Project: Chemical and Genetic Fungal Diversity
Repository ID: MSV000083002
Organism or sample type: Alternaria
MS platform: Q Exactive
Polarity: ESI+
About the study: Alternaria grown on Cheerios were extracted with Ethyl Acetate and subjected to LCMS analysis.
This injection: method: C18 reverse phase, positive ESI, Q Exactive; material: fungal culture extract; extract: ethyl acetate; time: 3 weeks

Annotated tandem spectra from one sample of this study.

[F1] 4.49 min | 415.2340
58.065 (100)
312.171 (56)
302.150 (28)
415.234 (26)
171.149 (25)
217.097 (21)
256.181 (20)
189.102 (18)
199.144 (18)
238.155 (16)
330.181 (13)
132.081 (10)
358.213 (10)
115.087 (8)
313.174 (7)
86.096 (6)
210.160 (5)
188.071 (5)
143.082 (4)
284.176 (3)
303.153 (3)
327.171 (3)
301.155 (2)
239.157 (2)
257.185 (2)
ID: [M+H]+ of Tentoxin (C22H30N4O4); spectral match. O=C1C(CC(C)C)NC(=O)C(C)N(C)C(=O)CNC(=O)C(=Cc2ccccc2)N1C Isomers are not excluded.
Fragment ions: 58.065: C3H8N+; 86.096: C5H12N+; 115.087: C5H11N2O+; 132.081: C9H10N+; 143.082: C6H11N2O2+; 171.149: C9H19N2O+; 188.071: C11H10NO2+; 189.102: C11H13N2O+; 199.144: C10H19N2O2+; 210.160: C11H20N3O+; 217.097: C12H13N2O2+; 238.155: C12H20N3O2+; 256.181: C16H22N3+; 284.176: C17H22N3O+; 301.155: C17H21N2O3+; 302.150: C16H20N3O3+; 312.171: C18H22N3O2+; 327.171: C19H23N2O3+ loss of C3H8N2O; 330.181: C18H24N3O3+ loss of C4H7NO; 358.213: C20H28N3O3+ loss of C2H3NO; 415.234: precursor

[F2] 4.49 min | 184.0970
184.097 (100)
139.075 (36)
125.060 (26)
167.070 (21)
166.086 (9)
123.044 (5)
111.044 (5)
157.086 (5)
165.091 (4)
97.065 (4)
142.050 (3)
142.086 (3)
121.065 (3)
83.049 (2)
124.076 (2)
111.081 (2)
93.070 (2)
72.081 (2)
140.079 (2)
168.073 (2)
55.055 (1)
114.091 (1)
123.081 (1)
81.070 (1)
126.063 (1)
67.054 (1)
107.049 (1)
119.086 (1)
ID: Ion C9H14NO3+, likely [M+H]+ of C9H13NO3; structure open. Confidence 0.91.
Fragment ions: 55.055: C4H7+; 72.081: C4H10N+; 83.049: C5H7O+; 93.070: C7H9+ loss of C2H5NO3; 97.065: C6H9O+ loss of C3H5NO2; 111.044: C6H7O2+ loss of C3H7NO; 111.081: C7H11O+ loss of C2H3NO2; 121.065: C8H9O+ loss of CH5NO2; 123.044: C7H7O2+ loss of C2H7NO; 124.076: C7H10NO+ loss of C2H4O2; 125.060: C7H9O2+ loss of C2H5NO; 139.075: C8H11O2+ loss of CH3NO; 142.050: C6H8NO3+ loss of C3H6; 142.086: C7H12NO2+ loss of C2H2O; 157.086: C8H13O3+ loss of HCN; 166.086: C9H12NO2+ loss of H2O; 167.070: C9H11O3+ loss of NH3; 184.097: precursor
Chance of each structure for C9H13NO3 [M+H]+: 3-Aipta, CC(=O)C1=C(O)C(C(C)C)NC1=O (15%); none of these (85%)

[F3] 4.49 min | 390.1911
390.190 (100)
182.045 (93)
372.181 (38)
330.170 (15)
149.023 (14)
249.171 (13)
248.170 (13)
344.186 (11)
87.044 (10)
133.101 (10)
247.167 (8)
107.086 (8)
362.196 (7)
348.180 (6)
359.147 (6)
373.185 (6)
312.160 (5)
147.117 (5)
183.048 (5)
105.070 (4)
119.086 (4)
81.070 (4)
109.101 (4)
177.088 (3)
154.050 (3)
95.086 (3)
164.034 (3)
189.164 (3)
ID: Ion C21H28NO6+, likely [M+H]+ of C21H27NO6; structure open. Confidence 0.91.
Fragment ions: 87.044: C4H7O2+; 105.070: C8H9+; 107.086: C8H11+; 119.086: C9H11+; 133.101: C10H13+; 147.117: C11H15+; 149.023: C8H5O3+; 182.045: C8H8NO4+; 312.160: C19H22NO3+ loss of C2H6O3; 330.170: C19H24NO4+ loss of C2H4O2; 344.186: C20H26NO4+ loss of CH2O2; 348.180: C19H26NO5+ loss of C2H2O; 362.196: C20H28NO5+ loss of CO; 372.181: C21H26NO5+ loss of H2O; 390.190: precursor

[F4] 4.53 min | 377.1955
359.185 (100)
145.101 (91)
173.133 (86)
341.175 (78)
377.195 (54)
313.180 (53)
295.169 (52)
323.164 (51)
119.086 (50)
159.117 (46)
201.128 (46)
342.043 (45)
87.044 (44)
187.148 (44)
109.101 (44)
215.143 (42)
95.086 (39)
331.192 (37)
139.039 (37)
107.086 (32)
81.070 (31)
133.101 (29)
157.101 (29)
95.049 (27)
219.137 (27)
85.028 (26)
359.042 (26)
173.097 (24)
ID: Ion formula C21H29O6+; adduct and structure open. Confidence 1.00.
Fragment ions: 81.070: C6H9+; 85.028: C4H5O2+; 87.044: C4H7O2+; 95.049: C6H7O+; 95.086: C7H11+; 107.086: C8H11+; 109.101: C8H13+; 119.086: C9H11+; 133.101: C10H13+; 139.039: C7H7O3+; 145.101: C11H13+; 157.101: C12H13+; 159.117: C12H15+; 173.097: C12H13O+; 173.133: C13H17+; 187.148: C14H19+; 201.128: C14H17O+; 215.143: C15H19O+; 219.137: C14H19O2+; 295.169: C20H23O2+ loss of CH6O4; 313.180: C20H25O3+ loss of CH2O2 + H2O; 323.164: C21H23O3+ loss of 3 H2O; 341.175: C21H25O4+ loss of 2 H2O; 359.185: C21H27O5+ loss of H2O; 377.195: precursor

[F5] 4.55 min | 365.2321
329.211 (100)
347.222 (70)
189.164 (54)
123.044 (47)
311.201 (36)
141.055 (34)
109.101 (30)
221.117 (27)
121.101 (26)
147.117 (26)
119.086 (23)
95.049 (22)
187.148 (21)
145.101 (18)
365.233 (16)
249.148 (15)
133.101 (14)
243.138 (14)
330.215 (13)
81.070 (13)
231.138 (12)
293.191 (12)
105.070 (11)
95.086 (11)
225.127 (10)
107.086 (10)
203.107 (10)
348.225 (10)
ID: Ion formula C21H33O5+; adduct and structure open. Confidence 1.00.
Fragment ions: 81.070: C6H9+; 95.049: C6H7O+; 95.086: C7H11+; 105.070: C8H9+; 107.086: C8H11+; 109.101: C8H13+; 119.086: C9H11+; 121.101: C9H13+; 123.044: C7H7O2+; 133.101: C10H13+; 141.055: C7H9O3+; 145.101: C11H13+; 147.117: C11H15+; 187.148: C14H19+; 189.164: C14H21+; 203.107: C13H15O2+; 221.117: C13H17O3+; 231.138: C15H19O2+; 249.148: C15H21O3+; 293.191: C21H25O+ loss of H8O4; 311.201: C21H27O2+ loss of 3 H2O; 329.211: C21H29O3+ loss of 2 H2O; 347.222: C21H31O4+ loss of H2O; 365.233: precursor

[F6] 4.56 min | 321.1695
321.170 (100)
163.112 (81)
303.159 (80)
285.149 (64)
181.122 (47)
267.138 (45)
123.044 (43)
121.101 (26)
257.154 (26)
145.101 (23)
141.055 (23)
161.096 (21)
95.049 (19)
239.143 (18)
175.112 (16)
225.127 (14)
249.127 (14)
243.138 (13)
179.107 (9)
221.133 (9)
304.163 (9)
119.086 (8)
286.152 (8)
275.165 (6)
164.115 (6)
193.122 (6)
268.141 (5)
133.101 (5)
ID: Ion formula C18H25O5+; adduct and structure open. Confidence 1.00.
Fragment ions: 95.049: C6H7O+; 119.086: C9H11+; 121.101: C9H13+; 123.044: C7H7O2+; 133.101: C10H13+; 141.055: C7H9O3+; 145.101: C11H13+; 161.096: C11H13O+; 163.112: C11H15O+; 175.112: C12H15O+; 179.107: C11H15O2+; 181.122: C11H17O2+; 193.122: C12H17O2+; 221.133: C17H17+; 225.127: C16H17O+ loss of C2H8O4; 239.143: C17H19O+ loss of CH6O4; 243.138: C16H19O2+ loss of C2H6O3; 249.127: C18H17O+ loss of H8O4; 257.154: C17H21O2+ loss of CH2O2 + H2O; 267.138: C18H19O2+ loss of 3 H2O; 275.165: C17H23O3+ loss of CH2O2; 285.149: C18H21O3+ loss of 2 H2O; 303.159: C18H23O4+ loss of H2O; 321.170: precursor

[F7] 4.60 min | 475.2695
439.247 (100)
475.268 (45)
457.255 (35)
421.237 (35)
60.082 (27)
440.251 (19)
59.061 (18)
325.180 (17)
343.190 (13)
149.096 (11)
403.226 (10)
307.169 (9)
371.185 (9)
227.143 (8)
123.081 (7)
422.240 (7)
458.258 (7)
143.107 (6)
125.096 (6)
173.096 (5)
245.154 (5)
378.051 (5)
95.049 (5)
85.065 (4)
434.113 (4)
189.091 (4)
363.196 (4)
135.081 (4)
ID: Ion formula C27H39O7+; adduct and structure open. Confidence 0.98.
Fragment ions: 85.065: C5H9O+; 95.049: C6H7O+; 123.081: C8H11O+; 125.096: C8H13O+; 143.107: C8H15O2+; 149.096: C10H13O+; 173.096: C12H13O+; 227.143: C16H19O+; 245.154: C16H21O2+; 325.180: C21H25O3+; 343.190: C21H27O4+; 371.185: C22H27O5+; 403.226: C27H31O3+ loss of H8O4; 421.237: C27H33O4+ loss of 3 H2O; 439.247: C27H35O5+ loss of 2 H2O; 475.268: precursor

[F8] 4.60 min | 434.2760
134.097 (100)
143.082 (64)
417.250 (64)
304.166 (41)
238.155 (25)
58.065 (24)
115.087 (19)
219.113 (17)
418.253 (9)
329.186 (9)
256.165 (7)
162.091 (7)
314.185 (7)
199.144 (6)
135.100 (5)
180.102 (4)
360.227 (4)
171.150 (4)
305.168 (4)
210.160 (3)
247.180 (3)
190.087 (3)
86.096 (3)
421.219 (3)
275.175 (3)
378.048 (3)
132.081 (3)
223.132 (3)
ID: Ion C22H36N5O4+, likely [M+NH4]+ of C22H32N4O4; structure open. Class: Carboxylic acids and derivatives. Confidence 0.99.
Fragment ions: 58.065: C3H8N+; 115.087: C5H11N2O+; 134.097: C9H12N+; 143.082: C6H11N2O2+; 162.091: C10H12NO+; 180.102: C10H14NO2+; 199.144: C10H19N2O2+; 219.113: C12H15N2O2+; 238.155: C12H20N3O2+; 256.165: C12H22N3O3+; 304.166: C16H22N3O3+; 329.186: C19H25N2O3+; 417.250: C22H33N4O4+ loss of NH3

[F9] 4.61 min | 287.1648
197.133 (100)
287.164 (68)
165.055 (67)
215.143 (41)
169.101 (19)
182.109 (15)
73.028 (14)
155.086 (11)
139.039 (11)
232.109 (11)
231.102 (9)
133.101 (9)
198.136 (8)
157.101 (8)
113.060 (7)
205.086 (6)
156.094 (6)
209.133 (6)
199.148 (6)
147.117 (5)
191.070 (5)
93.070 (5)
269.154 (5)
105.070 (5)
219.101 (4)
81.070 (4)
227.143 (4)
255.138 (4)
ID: Ion formula C18H23O3+; adduct and structure open. Confidence 0.99.
Fragment ions: 73.028: C3H5O2+; 81.070: C6H9+; 93.070: C7H9+; 105.070: C8H9+; 113.060: C6H9O2+; 133.101: C10H13+; 139.039: C7H7O3+; 147.117: C11H15+; 155.086: C12H11+; 157.101: C12H13+; 165.055: C9H9O3+; 169.101: C13H13+; 182.109: C14H14+•; 191.070: C11H11O3+ loss of C7H12; 197.133: C15H17+ loss of C3H6O3; 199.148: C15H19+ loss of C3H4O3; 205.086: C12H13O3+ loss of C6H10; 209.133: C16H17+ loss of C2H6O3; 215.143: C15H19O+ loss of C3H4O2; 219.101: C13H15O3+ loss of C5H8; 227.143: C16H19O+ loss of C2H4O2; 231.102: C14H15O3+ loss of C4H8; 232.109: C14H16O3+•; 255.138: C17H19O2+ loss of CH4O; 269.154: C18H21O2+ loss of H2O; 287.164: precursor

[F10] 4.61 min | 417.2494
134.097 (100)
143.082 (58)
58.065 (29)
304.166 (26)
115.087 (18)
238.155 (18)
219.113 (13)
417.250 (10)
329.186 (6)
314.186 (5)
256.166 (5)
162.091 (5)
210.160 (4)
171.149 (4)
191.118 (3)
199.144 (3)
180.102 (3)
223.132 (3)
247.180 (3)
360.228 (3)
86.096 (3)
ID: Ion C22H33N4O4+, likely [M+H]+ of C22H32N4O4; structure open. Class: Carboxylic acids and derivatives. Confidence 1.00.
Fragment ions: 58.065: C3H8N+; 115.087: C5H11N2O+; 134.097: C9H12N+; 143.082: C6H11N2O2+; 162.091: C10H12NO+; 171.149: C9H19N2O+; 210.160: C11H20N3O+; 219.113: C12H15N2O2+; 238.155: C12H20N3O2+; 256.166: C12H22N3O3+; 304.166: C16H22N3O3+; 314.186: C18H24N3O2+; 329.186: C19H25N2O3+ loss of C3H8N2O; 417.250: precursor
Chance of each structure for C22H32N4O4 [M+H]+: CC(C)CC1N=C(O)C(C)N(C)C(=O)CN=C(O)C(Cc2ccccc2)N(C)C1=O (14%); CC(C)CC1NC(=O)C(Cc2ccccc2)N(C)C(=O)CNC(=O)C(C)N(C)C1=O (in silico) (3%); none of these (83%)

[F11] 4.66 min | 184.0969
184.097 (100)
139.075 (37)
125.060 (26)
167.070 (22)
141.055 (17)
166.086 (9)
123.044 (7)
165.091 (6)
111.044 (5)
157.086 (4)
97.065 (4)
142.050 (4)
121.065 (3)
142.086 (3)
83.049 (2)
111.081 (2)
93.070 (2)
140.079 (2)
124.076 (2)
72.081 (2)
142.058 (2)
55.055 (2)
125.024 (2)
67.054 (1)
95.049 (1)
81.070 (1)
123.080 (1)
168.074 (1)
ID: Ion formula C9H14NO3+; adduct and structure open. Confidence 1.00.
Fragment ions: 55.055: C4H7+; 72.081: C4H10N+; 83.049: C5H7O+; 93.070: C7H9+ loss of C2H5NO3; 97.065: C6H9O+ loss of C3H5NO2; 111.044: C6H7O2+ loss of C3H7NO; 111.081: C7H11O+ loss of C2H3NO2; 121.065: C8H9O+ loss of CH5NO2; 123.044: C7H7O2+ loss of C2H7NO; 124.076: C7H10NO+ loss of C2H4O2; 125.024: C6H5O3+ loss of C3H9N; 125.060: C7H9O2+ loss of C2H5NO; 139.075: C8H11O2+ loss of CH3NO; 141.055: C7H9O3+ loss of C2H5N; 142.050: C6H8NO3+ loss of C3H6; 142.086: C7H12NO2+ loss of C2H2O; 157.086: C8H13O3+ loss of HCN; 166.086: C9H12NO2+ loss of H2O; 167.070: C9H11O3+ loss of NH3; 184.097: precursor

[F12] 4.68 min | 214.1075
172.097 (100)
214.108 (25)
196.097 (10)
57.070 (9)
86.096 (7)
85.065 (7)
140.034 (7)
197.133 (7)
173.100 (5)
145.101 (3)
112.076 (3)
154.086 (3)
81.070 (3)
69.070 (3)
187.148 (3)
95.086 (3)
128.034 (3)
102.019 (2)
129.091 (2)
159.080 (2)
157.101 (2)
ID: Ion formula C10H16NO4+; adduct and structure open. Confidence 1.00.
Fragment ions: 57.070: C4H9+; 85.065: C5H9O+; 86.096: C5H12N+; 140.034: C6H6NO3+ loss of C4H10O; 172.097: C8H14NO3+ loss of C2H2O; 196.097: C10H14NO3+ loss of H2O; 214.108: precursor

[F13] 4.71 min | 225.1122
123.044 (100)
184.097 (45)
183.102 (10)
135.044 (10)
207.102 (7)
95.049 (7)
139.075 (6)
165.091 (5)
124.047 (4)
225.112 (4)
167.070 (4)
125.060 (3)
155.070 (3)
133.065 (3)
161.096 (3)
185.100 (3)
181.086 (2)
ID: Ion C12H17O4+, likely [M+H]+ of C12H16O4; structure open. Confidence 0.95.
Fragment ions: 95.049: C6H7O+; 123.044: C7H7O2+; 135.044: C8H7O2+ loss of C4H10O2; 139.075: C8H11O2+ loss of C4H6O2; 165.091: C10H13O2+ loss of C2H4O2; 183.102: C10H15O3+ loss of C2H2O; 207.102: C12H15O3+ loss of H2O; 225.112: precursor

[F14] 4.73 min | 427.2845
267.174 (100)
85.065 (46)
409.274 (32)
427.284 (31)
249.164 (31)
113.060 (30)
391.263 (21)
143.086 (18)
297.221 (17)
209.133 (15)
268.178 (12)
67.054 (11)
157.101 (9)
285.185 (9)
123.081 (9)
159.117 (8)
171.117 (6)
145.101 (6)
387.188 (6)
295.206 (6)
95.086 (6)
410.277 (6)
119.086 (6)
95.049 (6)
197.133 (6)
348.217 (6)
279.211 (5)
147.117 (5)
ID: Ion formula C27H39O4+; adduct and structure open. Confidence 0.99.
Fragment ions: 67.054: C5H7+; 85.065: C5H9O+; 95.049: C6H7O+; 95.086: C7H11+; 113.060: C6H9O2+; 119.086: C9H11+; 123.081: C8H11O+; 143.086: C11H11+; 145.101: C11H13+; 147.117: C11H15+; 157.101: C12H13+; 159.117: C12H15+; 171.117: C13H15+; 197.133: C15H17+; 209.133: C16H17+; 249.164: C19H21+; 267.174: C19H23O+; 279.211: C21H27+; 285.185: C19H25O2+; 295.206: C21H27O+; 297.221: C21H29O+; 391.263: C27H35O2+ loss of 2 H2O; 409.274: C27H37O3+ loss of H2O; 427.284: precursor

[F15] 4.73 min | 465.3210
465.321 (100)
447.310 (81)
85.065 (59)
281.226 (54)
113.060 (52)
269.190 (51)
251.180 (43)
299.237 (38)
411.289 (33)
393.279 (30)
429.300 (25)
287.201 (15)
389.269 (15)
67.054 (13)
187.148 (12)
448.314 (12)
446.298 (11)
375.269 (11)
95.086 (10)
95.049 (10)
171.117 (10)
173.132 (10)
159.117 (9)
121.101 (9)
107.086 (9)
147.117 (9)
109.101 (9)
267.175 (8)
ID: Ion formula C27H45O6+; adduct and structure open. Confidence 0.99.
Fragment ions: 67.054: C5H7+; 85.065: C5H9O+; 95.049: C6H7O+; 95.086: C7H11+; 107.086: C8H11+; 109.101: C8H13+; 113.060: C6H9O2+; 121.101: C9H13+; 147.117: C11H15+; 159.117: C12H15+; 171.117: C13H15+; 173.132: C13H17+; 187.148: C14H19+; 251.180: C19H23+; 287.201: C19H27O2+; 299.237: C21H31O+; 375.269: C27H35O+ loss of H10O5; 389.269: C24H37O4+ loss of C3H8O2; 393.279: C27H37O2+ loss of H8O4; 411.289: C27H39O3+ loss of 3 H2O; 429.300: C27H41O4+ loss of 2 H2O; 447.310: C27H43O5+ loss of H2O; 465.321: precursor

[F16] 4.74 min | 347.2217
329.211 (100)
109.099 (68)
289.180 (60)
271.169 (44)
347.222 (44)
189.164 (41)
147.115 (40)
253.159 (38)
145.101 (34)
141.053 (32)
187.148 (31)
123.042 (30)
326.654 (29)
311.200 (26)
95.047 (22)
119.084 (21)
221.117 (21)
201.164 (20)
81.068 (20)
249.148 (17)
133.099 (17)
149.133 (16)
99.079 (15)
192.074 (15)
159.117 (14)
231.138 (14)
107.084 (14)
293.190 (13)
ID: Ion formula C21H31O4+; adduct and structure open. Confidence 1.00.
Fragment ions: 145.101: C11H13+; 149.133: C11H17+; 159.117: C12H15+; 187.148: C14H19+; 189.164: C14H21+; 201.164: C15H21+; 221.117: C13H17O3+; 231.138: C15H19O2+; 249.148: C15H21O3+ loss of C6H10O; 253.159: C18H21O+ loss of C3H10O3; 271.169: C18H23O2+ loss of C3H8O2; 289.180: C18H25O3+ loss of C3H6O; 293.190: C21H25O+ loss of 3 H2O; 311.200: C21H27O2+ loss of 2 H2O; 329.211: C21H29O3+ loss of H2O; 347.222: precursor

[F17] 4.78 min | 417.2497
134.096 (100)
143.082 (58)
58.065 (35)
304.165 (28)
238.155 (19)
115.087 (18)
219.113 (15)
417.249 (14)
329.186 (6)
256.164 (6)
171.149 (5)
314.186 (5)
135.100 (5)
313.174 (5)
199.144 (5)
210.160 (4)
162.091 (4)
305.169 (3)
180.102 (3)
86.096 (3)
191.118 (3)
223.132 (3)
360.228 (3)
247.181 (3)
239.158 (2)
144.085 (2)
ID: Ion C22H33N4O4+, likely [M+H]+ of C22H32N4O4; structure open. Class: Carboxylic acids and derivatives. Confidence 1.00.
Fragment ions: 58.065: C3H8N+; 115.087: C5H11N2O+; 134.096: C9H12N+; 143.082: C6H11N2O2+; 162.091: C10H12NO+; 171.149: C9H19N2O+; 199.144: C10H19N2O2+; 210.160: C11H20N3O+; 219.113: C12H15N2O2+; 238.155: C12H20N3O2+; 304.165: C16H22N3O3+; 314.186: C18H24N3O2+; 329.186: C19H25N2O3+ loss of C3H8N2O; 417.249: precursor
Chance of each structure for C22H32N4O4 [M+H]+: CC(C)CC1N=C(O)C(C)N(C)C(=O)CN=C(O)C(Cc2ccccc2)N(C)C1=O (14%); CC(C)CC1NC(=O)C(Cc2ccccc2)N(C)C(=O)CNC(=O)C(C)N(C)C1=O (in silico) (3%); none of these (83%)

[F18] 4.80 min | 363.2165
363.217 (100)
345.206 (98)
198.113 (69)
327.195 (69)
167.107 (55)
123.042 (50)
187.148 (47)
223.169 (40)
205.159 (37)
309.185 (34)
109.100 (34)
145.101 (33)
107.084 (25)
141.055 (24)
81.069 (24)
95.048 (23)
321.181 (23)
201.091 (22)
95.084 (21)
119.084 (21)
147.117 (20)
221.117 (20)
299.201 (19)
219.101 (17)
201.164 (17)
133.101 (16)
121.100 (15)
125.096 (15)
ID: Ion C21H31O5+, likely [M+H]+ of C21H30O5; structure open. Confidence 0.94.
Fragment ions: 125.096: C8H13O+; 133.101: C10H13+; 141.055: C7H9O3+; 145.101: C11H13+; 147.117: C11H15+; 167.107: C10H15O2+; 187.148: C14H19+; 201.091: C13H13O2+; 201.164: C15H21+; 205.159: C14H21O+; 219.101: C13H15O3+; 221.117: C13H17O3+; 223.169: C14H23O2+; 299.201: C20H27O2+ loss of CH2O2 + H2O; 309.185: C21H25O2+ loss of 3 H2O; 327.195: C21H27O3+ loss of 2 H2O; 345.206: C21H29O4+ loss of H2O; 363.217: precursor

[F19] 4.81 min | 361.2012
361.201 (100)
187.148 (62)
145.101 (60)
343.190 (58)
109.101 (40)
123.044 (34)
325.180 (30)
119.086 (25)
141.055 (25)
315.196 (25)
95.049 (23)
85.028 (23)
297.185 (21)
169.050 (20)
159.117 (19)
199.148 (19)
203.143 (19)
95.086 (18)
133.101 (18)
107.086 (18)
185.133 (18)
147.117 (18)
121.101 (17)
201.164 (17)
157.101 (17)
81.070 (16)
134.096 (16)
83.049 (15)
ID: Ion formula C21H29O5+; adduct and structure open. Confidence 1.00.
Fragment ions: 81.070: C6H9+; 83.049: C5H7O+; 85.028: C4H5O2+; 95.049: C6H7O+; 95.086: C7H11+; 107.086: C8H11+; 109.101: C8H13+; 119.086: C9H11+; 121.101: C9H13+; 123.044: C7H7O2+; 133.101: C10H13+; 141.055: C7H9O3+; 145.101: C11H13+; 147.117: C11H15+; 157.101: C12H13+; 159.117: C12H15+; 169.050: C8H9O4+; 185.133: C14H17+; 187.148: C14H19+; 199.148: C15H19+; 201.164: C15H21+; 203.143: C14H19O+; 297.185: C20H25O2+ loss of CH2O2 + H2O; 315.196: C20H27O3+ loss of CH2O2; 325.180: C21H25O3+ loss of 2 H2O; 343.190: C21H27O4+ loss of H2O; 361.201: precursor

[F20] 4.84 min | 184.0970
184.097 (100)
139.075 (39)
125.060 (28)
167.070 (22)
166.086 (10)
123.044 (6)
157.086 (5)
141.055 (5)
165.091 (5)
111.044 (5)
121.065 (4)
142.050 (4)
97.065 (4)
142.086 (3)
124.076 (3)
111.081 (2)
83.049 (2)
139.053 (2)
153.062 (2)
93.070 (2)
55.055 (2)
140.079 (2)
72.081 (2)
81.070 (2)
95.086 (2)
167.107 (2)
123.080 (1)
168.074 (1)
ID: Ion C9H14NO3+, likely [M+H]+ of C9H13NO3; structure open. Confidence 0.90.
Fragment ions: 55.055: C4H7+; 72.081: C4H10N+; 81.070: C6H9+; 83.049: C5H7O+; 93.070: C7H9+ loss of C2H5NO3; 95.086: C7H11+ loss of C2H3NO3; 97.065: C6H9O+ loss of C3H5NO2; 111.044: C6H7O2+ loss of C3H7NO; 111.081: C7H11O+ loss of C2H3NO2; 121.065: C8H9O+ loss of CH5NO2; 123.044: C7H7O2+ loss of C2H7NO; 124.076: C7H10NO+ loss of C2H4O2; 125.060: C7H9O2+ loss of C2H5NO; 139.075: C8H11O2+ loss of CH3NO; 141.055: C7H9O3+ loss of C2H5N; 142.050: C6H8NO3+ loss of C3H6; 142.086: C7H12NO2+ loss of C2H2O; 157.086: C8H13O3+ loss of HCN; 166.086: C9H12NO2+ loss of H2O; 167.070: C9H11O3+ loss of NH3; 184.097: precursor
Chance of each structure for C9H13NO3 [M+H]+: 3-Aipta, CC(=O)C1=C(O)C(C(C)C)NC1=O (15%); none of these (85%)

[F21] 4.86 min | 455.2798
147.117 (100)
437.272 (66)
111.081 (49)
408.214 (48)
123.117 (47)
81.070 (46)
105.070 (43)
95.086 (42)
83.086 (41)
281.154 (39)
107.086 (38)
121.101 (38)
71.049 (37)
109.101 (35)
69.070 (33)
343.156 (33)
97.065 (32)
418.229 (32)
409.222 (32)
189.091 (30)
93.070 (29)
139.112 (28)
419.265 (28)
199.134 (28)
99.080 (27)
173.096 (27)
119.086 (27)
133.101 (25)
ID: Ion formula C28H39O5+; adduct and structure open. Confidence 0.99.
Fragment ions: 69.070: C5H9+; 71.049: C4H7O+; 81.070: C6H9+; 83.086: C6H11+; 93.070: C7H9+; 95.086: C7H11+; 97.065: C6H9O+; 99.080: C6H11O+; 105.070: C8H9+; 107.086: C8H11+; 109.101: C8H13+; 111.081: C7H11O+; 119.086: C9H11+; 121.101: C9H13+; 123.117: C9H15+; 133.101: C10H13+; 139.112: C9H15O+; 147.117: C11H15+; 173.096: C12H13O+; 189.091: C12H13O2+; 281.154: C19H21O2+

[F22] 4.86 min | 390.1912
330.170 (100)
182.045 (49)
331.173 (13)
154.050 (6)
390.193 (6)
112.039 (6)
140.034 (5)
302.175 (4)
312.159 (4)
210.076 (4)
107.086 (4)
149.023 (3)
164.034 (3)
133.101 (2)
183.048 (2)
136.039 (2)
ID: Ion C21H28NO6+, likely [M+H]+ of C21H27NO6; structure open. Confidence 0.91.
Fragment ions: 112.039: C5H6NO2+; 140.034: C6H6NO3+; 154.050: C7H8NO3+; 182.045: C8H8NO4+; 302.175: C18H24NO3+ loss of C3H4O3; 312.159: C19H22NO3+ loss of C2H6O3; 330.170: C19H24NO4+ loss of C2H4O2; 390.193: precursor
